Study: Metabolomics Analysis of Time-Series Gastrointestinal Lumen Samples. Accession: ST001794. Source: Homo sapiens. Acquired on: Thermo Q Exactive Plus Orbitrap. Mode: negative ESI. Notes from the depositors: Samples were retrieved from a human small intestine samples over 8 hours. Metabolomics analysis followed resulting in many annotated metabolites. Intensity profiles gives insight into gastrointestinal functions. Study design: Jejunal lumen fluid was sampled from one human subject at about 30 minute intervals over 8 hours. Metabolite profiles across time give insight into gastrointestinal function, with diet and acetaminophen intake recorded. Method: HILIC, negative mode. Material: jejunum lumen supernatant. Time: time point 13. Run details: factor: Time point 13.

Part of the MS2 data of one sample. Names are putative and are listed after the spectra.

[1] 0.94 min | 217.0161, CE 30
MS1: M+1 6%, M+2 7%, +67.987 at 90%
- ion at 79.9557, 179
- ion at 80.9635, 58 HO3S- (loss of C8H8O2)
- ion at 137.0591, 1000 C8H9O2- (loss of SO3)
- ion at 217.0164, 673 precursor
[2] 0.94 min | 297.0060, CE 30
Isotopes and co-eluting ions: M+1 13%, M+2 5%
- ion at 217.0491, 1000 C12H9O4- (loss of SO3)
- ion at 217.0832, 73
- ion at 297.0066, 169 precursor
[3] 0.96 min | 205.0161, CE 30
- ion at 79.9557, 78
- ion at 123.0071, 73
- ion at 125.0226, 1000 C6H5O3- (loss of CH4O2S)
- ion at 125.0590, 476 C7H9O2- (loss of SO3)
- ion at 205.0125, 53
[4] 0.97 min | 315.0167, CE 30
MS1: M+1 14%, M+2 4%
- ion at 191.0699, 197 C11H11O3- (loss of CO5S)
- ion at 235.0599, 1000 C12H11O5- (loss of SO3)
- ion at 315.0171, 199 precursor
[5] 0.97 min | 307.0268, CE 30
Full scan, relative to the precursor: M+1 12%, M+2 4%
- ion at 227.0339, 104
- ion at 227.0699, 1000 C14H11O3- (loss of SO3)
- ion at 307.0266, 208 precursor
[6] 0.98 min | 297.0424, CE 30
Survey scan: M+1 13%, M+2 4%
- ion at 217.0511, 106
- ion at 217.0854, 1000 C13H13O3- (loss of SO3)
- ion at 297.0421, 378 precursor
[7] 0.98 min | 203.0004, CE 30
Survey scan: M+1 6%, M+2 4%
- ion at 79.9557, 219
- ion at 80.9636, 53 HO3S- (loss of C7H6O2)
- ion at 123.0434, 1000 C7H7O2- (loss of SO3)
- ion at 203.0004, 690 precursor
[8] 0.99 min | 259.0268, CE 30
- ion at 79.9558, 49
- ion at 121.0278, 43 C7H5O2- (loss of C3H6O4S)
- ion at 135.0435, 44 C8H7O2- (loss of C2H4O4S)
- ion at 179.0334, 1000 C9H7O4- (loss of CH4O2S)
- ion at 179.0697, 508 C10H11O3- (loss of SO3)
- ion at 259.0269, 403 precursor
[9] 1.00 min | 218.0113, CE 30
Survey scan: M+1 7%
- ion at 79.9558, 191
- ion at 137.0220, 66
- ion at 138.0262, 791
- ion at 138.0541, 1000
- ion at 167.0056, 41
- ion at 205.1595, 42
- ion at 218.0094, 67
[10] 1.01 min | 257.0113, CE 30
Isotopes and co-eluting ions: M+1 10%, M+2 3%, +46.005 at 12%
- ion at 177.0180, 104 C9H5O4- (loss of CH4O2S)
- ion at 177.0540, 1000 C10H9O3- (loss of SO3)
- ion at 257.0113, 175 precursor
[11] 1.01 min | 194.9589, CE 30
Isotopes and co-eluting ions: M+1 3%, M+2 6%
- ion at 59.0123, 46 C2H3O2- (loss of C2O5S)
- ion at 87.0067, 66 C3H3O3- (loss of CO4S)
- ion at 115.0019, 1000 C4H3O4- (loss of SO3)
- ion at 194.9588, 277 precursor
[12] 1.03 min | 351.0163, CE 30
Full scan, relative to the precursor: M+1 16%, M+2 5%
- ion at 149.0225, 153 C8H5O3-
- ion at 161.0228, 124 C9H5O3- (loss of C6H6O5S)
- ion at 271.0598, 1000 C15H11O5- (loss of SO3)
- ion at 271.0906, 51
- ion at 351.0149, 742 precursor
[13] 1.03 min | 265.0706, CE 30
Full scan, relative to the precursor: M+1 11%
- ion at 96.9584, 72
- ion at 136.0508, 90
- ion at 162.0672, 70
- ion at 177.0902, 436 C11H13O2- (loss of C2O4)
- ion at 200.1043, 34
- ion at 221.0805, 810 C12H13O4- (loss of CO2)
- ion at 221.1043, 35
- ion at 265.0706, 1000 precursor
[14] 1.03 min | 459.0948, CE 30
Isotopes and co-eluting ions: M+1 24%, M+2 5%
- ion at 51.0099, 29
- ion at 79.9556, 87
- ion at 80.9635, 39 HO3S-
- ion at 123.0798, 274 C8H11O-
- ion at 139.0021, 41
- ion at 167.0696, 99 C9H11O3-
- ion at 211.0598, 357 C10H11O5-
- ion at 243.0860, 526
- ion at 379.1385, 42 C19H23O8- (loss of SO3)
- ion at 459.0947, 1000 precursor
[15] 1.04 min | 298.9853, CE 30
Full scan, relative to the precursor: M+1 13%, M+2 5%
- ion at 219.0285, 1000 C11H7O5- (loss of SO3)
- ion at 219.0640, 155
- ion at 298.9850, 79 precursor
[16] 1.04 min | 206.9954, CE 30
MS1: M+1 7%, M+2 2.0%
- ion at 112.0148, 190
- ion at 125.0230, 50 C6H5O3- (loss of H2O3S)
- ion at 127.0383, 1000 C6H7O3- (loss of SO3)
- ion at 192.0412, 110
- ion at 206.9958, 120 precursor
[17] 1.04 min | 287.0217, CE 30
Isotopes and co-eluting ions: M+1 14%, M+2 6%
- ion at 192.0411, 244
- ion at 207.0282, 84 C10H7O5- (loss of CH4O2S)
- ion at 207.0647, 1000 C11H11O4- (loss of SO3)
- ion at 287.0216, 252 precursor
[18] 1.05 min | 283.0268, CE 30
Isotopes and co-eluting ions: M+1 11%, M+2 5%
- ion at 203.0337, 55 C11H7O4- (loss of CH4O2S)
- ion at 203.0697, 1000 C12H11O3- (loss of SO3)
- ion at 283.0266, 354 precursor
[19] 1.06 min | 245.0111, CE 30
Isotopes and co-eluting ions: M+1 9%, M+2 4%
- ion at 150.0305, 211
- ion at 165.0194, 75
- ion at 165.0540, 1000 C9H9O3- (loss of SO3)
- ion at 245.0116, 185 precursor
[20] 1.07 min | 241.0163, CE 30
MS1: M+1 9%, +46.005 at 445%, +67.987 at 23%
- ion at 163.0383, 1000 C9H7O3- (loss of CH2O2S)
[21] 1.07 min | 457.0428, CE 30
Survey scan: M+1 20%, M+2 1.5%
- ion at 135.0436, 86 C8H7O2-
- ion at 161.0229, 279 C9H5O3-
- ion at 179.0333, 327 C9H7O4-
- ion at 335.0748, 85 C16H15O8- (loss of C2H2O4S)
- ion at 377.0862, 1000 C18H17O9- (loss of SO3)
- ion at 457.0439, 271 precursor
[22] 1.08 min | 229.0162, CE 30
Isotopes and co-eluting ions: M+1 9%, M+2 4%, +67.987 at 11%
- ion at 79.9557, 170
- ion at 134.0356, 323
- ion at 149.0225, 107 C8H5O3- (loss of CH4O2S)
- ion at 149.0590, 1000 C9H9O2- (loss of SO3)
- ion at 229.0163, 336 precursor
[23] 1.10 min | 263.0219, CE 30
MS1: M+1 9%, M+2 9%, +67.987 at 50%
- ion at 79.9557, 1000
- ion at 153.0185, 68 C7H5O4- (loss of C2H6O3S)
- ion at 168.0412, 539
- ion at 181.0493, 48 C9H9O4- (loss of H2O3S)
- ion at 183.0647, 274 C9H11O4- (loss of SO3)
- ion at 201.9222, 63
- ion at 247.9992, 286
- ion at 263.0222, 857 precursor
[24] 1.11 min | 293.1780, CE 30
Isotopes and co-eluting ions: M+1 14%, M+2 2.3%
- ion at 96.9583, 313 HO4S- (loss of C14H28)
- ion at 193.1582, 44 C13H21O- (loss of CH8O3S)
- ion at 293.1777, 1000 precursor
[25] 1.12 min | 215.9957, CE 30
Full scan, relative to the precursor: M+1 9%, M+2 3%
- ion at 108.0438, 161 C6H6NO- (loss of CO4S)
- ion at 136.0386, 1000 C7H6NO2- (loss of SO3)
- ion at 215.9950, 330 precursor

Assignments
1 (217.0161): Likely formula C8H10O5S ([M-H]-, ion C8H9O5S-). Class: Organic sulfuric acids and derivatives.
Candidates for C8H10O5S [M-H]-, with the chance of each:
  2-methoxy-4-methylphenol sulfate, COc1cc(C)ccc1OS(=O)(=O)O (39%)
  other (61%)
2 (297.0060): Likely formula C12H10O7S ([M-H]-, ion C12H9O7S-).
3 (205.0161): The ion is C7H9O5S-. Another ion of the same compound would help confirm this.
4 (315.0167): Likely formula C12H12O8S ([M-H]-, ion C12H11O8S-).
5 (307.0268): Likely formula C14H12O6S ([M-H]-, ion C14H11O6S-).
Candidates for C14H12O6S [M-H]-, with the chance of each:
  Sulisobenzone, COc1cc(O)c(C(=O)c2ccccc2)cc1S(=O)(=O)O (8%)
  COc1ccc(C(=O)c2ccc(OS(=O)(=O)O)cc2)cc1 (in silico) (7%)
  Resveratrol 3-sulfate, O=S(=O)(O)Oc1cc(O)cc(C=Cc2ccc(O)cc2)c1 (4%)
  other (81%)
6 (297.0424): Likely formula C13H14O6S ([M-H]-, ion C13H13O6S-).
7 (203.0004): Likely formula C7H8O5S ([M-H]-, ion C7H7O5S-). Class: Organic sulfuric acids and derivatives.
8 (259.0268): Likely formula C10H12O6S ([M-H]-, ion C10H11O6S-).
Candidates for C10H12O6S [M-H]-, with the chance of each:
  CC(=O)CCc1ccc(O)c(OS(=O)(=O)O)c1 (in silico) (12%)
  CC(=O)CCc1ccc(OS(=O)(=O)O)c(O)c1 (in silico) (6%)
  other (82%)
9 (218.0113): Unassigned.
10 (257.0113): Likely formula C10H10O6S ([M-H]-, ion C10H9O6S-).
11 (194.9589): Best ion formula, uncertain: C4H3O7S-.
12 (351.0163): Likely formula C15H12O8S ([M-H]-, ion C15H11O8S-).
13 (265.0706): Likely formula C13H14O6 ([M-H]-, ion C13H13O6-).
Candidates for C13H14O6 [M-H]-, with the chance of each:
  Dihydrocitrinone, Cc1c(O)c(C(=O)O)c(O)c2c1C(C)C(C)OC2=O (27%)
  other (73%)
14 (459.0948): Likely formula C19H24O11S ([M-H]-, ion C19H23O11S-).
15 (298.9853): Likely formula C11H8O8S ([M-H]-, ion C11H7O8S-).
16 (206.9954): Best ion formula, uncertain: C6H7O6S-. Another ion of the same compound would help confirm this.
17 (287.0217): Likely formula C11H12O7S ([M-H]-, ion C11H11O7S-).
18 (283.0268): Likely formula C12H12O6S ([M-H]-, ion C12H11O6S-).
19 (245.0111): Likely formula C9H10O6S ([M-H]-, ion C9H9O6S-).
Candidates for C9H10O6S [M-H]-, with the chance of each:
  Paeonol sulfate, COc1ccc(C(C)=O)c(OS(=O)(=O)O)c1 (12%)
  other (88%)
20 (241.0163): The ion is C10H9O5S-. Another ion of the same compound would help confirm this.
21 (457.0428): Likely formula C18H18O12S ([M-H]-, ion C18H17O12S-).
22 (229.0162): Likely formula C9H10O5S ([M-H]-, ion C9H9O5S-). Class: Organic sulfuric acids and derivatives.
Candidates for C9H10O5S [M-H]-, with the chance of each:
  4-vinylguaiacol sulfate, C=Cc1ccc(OS(=O)(=O)O)c(OC)c1 (49%)
  other (51%)
23 (263.0219): Likely formula C9H12O7S ([M-H]-, ion C9H11O7S-). Class: Organic sulfuric acids and derivatives.
Candidates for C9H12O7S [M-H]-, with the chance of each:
  (3,4,5-trimethoxyphenyl) hydrogen sulfate, COc1cc(OS(=O)(=O)O)cc(OC)c1OC (in silico) (11%)
  other (89%)
24 (293.1780): Likely formula C14H30O4S ([M-H]-, ion C14H29O4S-). Class: Organic sulfuric acids and derivatives.
Candidates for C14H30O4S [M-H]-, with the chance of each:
  sodium-tetradecyl-sulfate, CCCCC(CC)CCC(CC(C)C)OS(=O)(=O)O (46%)
  Myristyl sulfate, CCCCCCCCCCCCCCOS(=O)(=O)O (7%)
  7-methyltridecyl hydrogen sulfate, CCCCCCC(C)CCCCCCOS(=O)(=O)O (4%)
  tetradecan-2-yl hydrogen sulfate, CCCCCCCCCCCCC(C)OS(=O)(=O)O (3%)
  12-methyltridecyl hydrogen sulfate, CC(C)CCCCCCCCCCCOS(=O)(=O)O (3%)
  other (37%)
25 (215.9957): Likely formula C7H7NO5S ([M-H]-, ion C7H6NO5S-). Class: Organic sulfuric acids and derivatives.
Candidates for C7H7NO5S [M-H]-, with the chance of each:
  (2-formamidophenyl) hydrogen sulfate, O=CNc1ccccc1OS(=O)(=O)O (22%)
  O=CNc1cccc(OS(=O)(=O)O)c1 (in silico) (6%)
  other (72%)
